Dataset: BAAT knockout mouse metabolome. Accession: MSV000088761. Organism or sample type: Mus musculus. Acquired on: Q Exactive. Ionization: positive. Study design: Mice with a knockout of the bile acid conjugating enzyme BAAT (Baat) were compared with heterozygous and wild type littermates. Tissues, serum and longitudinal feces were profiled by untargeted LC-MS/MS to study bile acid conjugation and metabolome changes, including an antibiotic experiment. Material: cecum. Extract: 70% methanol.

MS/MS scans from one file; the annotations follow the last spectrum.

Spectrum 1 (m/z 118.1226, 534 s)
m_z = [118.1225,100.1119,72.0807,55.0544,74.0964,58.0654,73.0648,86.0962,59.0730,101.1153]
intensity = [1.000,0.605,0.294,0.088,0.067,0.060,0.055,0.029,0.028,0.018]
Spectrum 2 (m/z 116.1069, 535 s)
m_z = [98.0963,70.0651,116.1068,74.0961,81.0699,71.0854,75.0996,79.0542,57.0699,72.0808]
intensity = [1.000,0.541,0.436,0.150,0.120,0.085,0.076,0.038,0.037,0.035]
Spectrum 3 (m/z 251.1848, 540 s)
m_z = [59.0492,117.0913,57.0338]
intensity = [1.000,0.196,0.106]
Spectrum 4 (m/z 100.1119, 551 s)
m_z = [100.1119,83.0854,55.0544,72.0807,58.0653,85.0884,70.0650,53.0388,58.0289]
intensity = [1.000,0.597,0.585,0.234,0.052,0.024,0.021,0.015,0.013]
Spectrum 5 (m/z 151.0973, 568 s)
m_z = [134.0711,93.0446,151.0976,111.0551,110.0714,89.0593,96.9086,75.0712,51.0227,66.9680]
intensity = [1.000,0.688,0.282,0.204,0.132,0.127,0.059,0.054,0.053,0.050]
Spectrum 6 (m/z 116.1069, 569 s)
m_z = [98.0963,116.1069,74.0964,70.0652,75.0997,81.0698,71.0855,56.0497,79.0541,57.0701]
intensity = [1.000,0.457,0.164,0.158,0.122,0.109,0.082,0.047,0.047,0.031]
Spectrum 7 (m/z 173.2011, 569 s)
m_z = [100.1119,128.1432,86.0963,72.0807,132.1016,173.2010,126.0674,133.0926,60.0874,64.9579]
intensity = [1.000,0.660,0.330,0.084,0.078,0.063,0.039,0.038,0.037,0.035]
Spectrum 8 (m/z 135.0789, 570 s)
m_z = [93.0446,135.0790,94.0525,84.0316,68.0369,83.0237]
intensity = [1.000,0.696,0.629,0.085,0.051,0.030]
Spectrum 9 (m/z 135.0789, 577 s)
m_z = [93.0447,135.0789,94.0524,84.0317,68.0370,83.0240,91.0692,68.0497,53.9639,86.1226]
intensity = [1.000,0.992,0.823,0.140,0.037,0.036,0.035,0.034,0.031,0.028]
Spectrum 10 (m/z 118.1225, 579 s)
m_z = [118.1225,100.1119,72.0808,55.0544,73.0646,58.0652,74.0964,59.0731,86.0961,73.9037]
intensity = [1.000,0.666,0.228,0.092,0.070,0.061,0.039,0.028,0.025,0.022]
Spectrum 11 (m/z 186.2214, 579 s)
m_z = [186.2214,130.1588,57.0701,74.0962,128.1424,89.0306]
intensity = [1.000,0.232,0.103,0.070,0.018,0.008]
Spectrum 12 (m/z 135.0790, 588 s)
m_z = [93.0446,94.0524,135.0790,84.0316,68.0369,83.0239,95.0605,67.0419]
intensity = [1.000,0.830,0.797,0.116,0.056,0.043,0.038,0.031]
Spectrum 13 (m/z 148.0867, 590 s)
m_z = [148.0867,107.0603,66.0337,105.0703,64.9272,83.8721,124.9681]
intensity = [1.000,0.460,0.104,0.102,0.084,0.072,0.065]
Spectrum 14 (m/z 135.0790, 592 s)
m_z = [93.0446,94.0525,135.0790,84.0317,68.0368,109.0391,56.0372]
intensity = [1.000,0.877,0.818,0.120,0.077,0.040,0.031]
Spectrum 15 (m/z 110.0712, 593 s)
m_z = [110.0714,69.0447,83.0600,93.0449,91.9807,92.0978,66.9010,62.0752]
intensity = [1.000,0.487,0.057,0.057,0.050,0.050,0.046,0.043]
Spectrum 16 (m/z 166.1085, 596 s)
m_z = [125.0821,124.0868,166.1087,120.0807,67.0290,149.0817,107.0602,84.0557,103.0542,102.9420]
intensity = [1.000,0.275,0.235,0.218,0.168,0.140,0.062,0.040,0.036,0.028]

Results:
1 (118.1226): Ion C6H16NO+, likely [M+H]+ of C6H15NO; structure open.
Peak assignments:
118.1225 = C6H16NO+ precursor
100.1119 = C6H14N+ (loss of H2O)
86.0962 = C5H12N+ (loss of CH4O)
74.0964 = C4H12N+ (loss of C2H4O)
73.0648 = C4H9O+ (loss of C2H7N)
72.0807 = C4H10N+ (loss of C2H6O)
58.0654 = C3H8N+ (loss of C3H8O)
55.0544 = C4H7+ (loss of C2H9NO)
Structure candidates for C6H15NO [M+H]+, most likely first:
N,N-Diethylethanolamine, CCN(CC)CCO 0.38
3-(ethylamino)butan-2-ol, CCNC(C)C(C)O 0.07
not listed 0.55
2 (116.1069): Composition C6H14NO+; not identified further. Confidence 1.00.
Peak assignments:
116.1068 = C6H14NO+ precursor
98.0963 = C6H12N+ (loss of H2O)
81.0699 = C6H9+ (loss of H2O + NH3)
74.0961 = C4H12N+ (loss of C2H2O)
71.0854 = C5H11+ (loss of CH3NO)
70.0651 = C4H8N+ (loss of C2H6O)
3 (251.1848): Ion C12H27O5+, likely [M+H]+ of C12H26O5; structure open.
Peak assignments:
117.0913 = C6H13O2+
59.0492 = C3H7O+
57.0338 = C3H5O+
Structure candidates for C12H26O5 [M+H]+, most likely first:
Tetrapropylene glycol, CC(O)COC(C)COC(C)COC(C)CO 0.54
CC(O)COCC(C)OC(C)COCC(C)O 0.07
1-[2-[2-(2-hydroxypropoxy)propoxy]propoxy]propan-2-ol, CC(O)COCC(C)OCC(C)OCC(C)O 0.06
3-[3-[3-(3-hydroxypropoxy)propoxy]propoxy]propan-1-ol, OCCCOCCCOCCCOCCCO 0.04
not listed 0.29
4 (100.1119): Composition C6H14N+; not identified further. Class: Organonitrogen compounds. May be an in-source fragment.
Peak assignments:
100.1119 = C6H14N+ precursor
83.0854 = C6H11+ (loss of NH3)
72.0807 = C4H10N+ (loss of C2H4)
58.0653 = C3H8N+ (loss of C3H6)
55.0544 = C4H7+ (loss of C2H7N)
5 (151.0973): Ion formula probably C7H11N4+.
Peak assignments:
151.0976 = C7H11N4+ precursor
134.0711 = C7H8N3+ (loss of NH3)
110.0714 = C5H8N3+ (loss of C2H3N)
93.0446 = C5H5N2+ (loss of C2H6N2)
51.0227 = C4H3+
6 (116.1069): Composition C6H14NO+; not identified further. Class: Organooxygen compounds.
Peak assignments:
116.1069 = C6H14NO+ precursor
98.0963 = C6H12N+ (loss of H2O)
81.0698 = C6H9+ (loss of H2O + NH3)
74.0964 = C4H12N+ (loss of C2H2O)
71.0855 = C5H11+ (loss of CH3NO)
70.0652 = C4H8N+ (loss of C2H6O)
56.0497 = C3H6N+ (loss of C3H8O)
7 (173.2011): Ion C10H25N2+, likely [M+H]+ of C10H24N2; structure open. Class: Organonitrogen compounds. Confidence 0.96.
Peak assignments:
173.2010 = C10H25N2+ precursor
128.1432 = C8H18N+ (loss of C2H7N)
100.1119 = C6H14N+ (loss of C4H11N)
86.0963 = C5H12N+ (loss of C5H13N)
72.0807 = C4H10N+
Structure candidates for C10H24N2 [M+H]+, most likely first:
1-N,1-N,3-N-triethylbutane-1,3-diamine, CCNC(C)CCN(CC)CC 0.13
not listed 0.87
8 (135.0789): No annotation.
9 (135.0789): No annotation.
10 (118.1225): Ion C6H16NO+, likely [M+H]+ of C6H15NO; structure open. Confidence 0.97.
Peak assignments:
118.1225 = C6H16NO+ precursor
100.1119 = C6H14N+ (loss of H2O)
74.0964 = C4H12N+ (loss of C2H4O)
73.0646 = C4H9O+ (loss of C2H7N)
72.0808 = C4H10N+ (loss of C2H6O)
58.0652 = C3H8N+ (loss of C3H8O)
55.0544 = C4H7+ (loss of C2H9NO)
Structure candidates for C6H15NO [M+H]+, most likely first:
N,N-Diethylethanolamine, CCN(CC)CCO 0.37
3-(ethylamino)butan-2-ol, CCNC(C)C(C)O 0.07
not listed 0.56
11 (186.2214): Composition C12H28N+; not identified further. Class: Organonitrogen compounds.
Peak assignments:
186.2214 = C12H28N+ precursor
130.1588 = C8H20N+ (loss of C4H8)
128.1424 = C8H18N+ (loss of C4H10)
74.0962 = C4H12N+
57.0701 = C4H9+
12 (135.0790): Unassigned.
13 (148.0867): Composition C8H10N3+; not identified further.
Peak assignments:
148.0867 = C8H10N3+ precursor
107.0603 = C6H7N2+ (loss of C2H3N)
66.0337 = C4H4N+ (loss of C4H6N2)
14 (135.0790): Unassigned.
15 (110.0712): Composition C5H8N3+; not identified further.
Peak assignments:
110.0714 = C5H8N3+ precursor
93.0449 = C5H5N2+ (loss of NH3)
83.0600 = C4H7N2+ (loss of HCN)
69.0447 = C3H5N2+ (loss of C2H3N)
16 (166.1085): Composition C7H12N5+; not identified further.
Peak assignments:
166.1087 = C7H12N5+ precursor
149.0817 = C7H9N4+ (loss of NH3)
125.0821 = C5H9N4+ (loss of C2H3N)
124.0868 = C6H10N3+ (loss of CH2N2)
107.0602 = C6H7N2+ (loss of CH5N3)
84.0557 = C3H6N3+ (loss of C4H6N2)
67.0290 = C3H3N2+ (loss of C4H9N3)
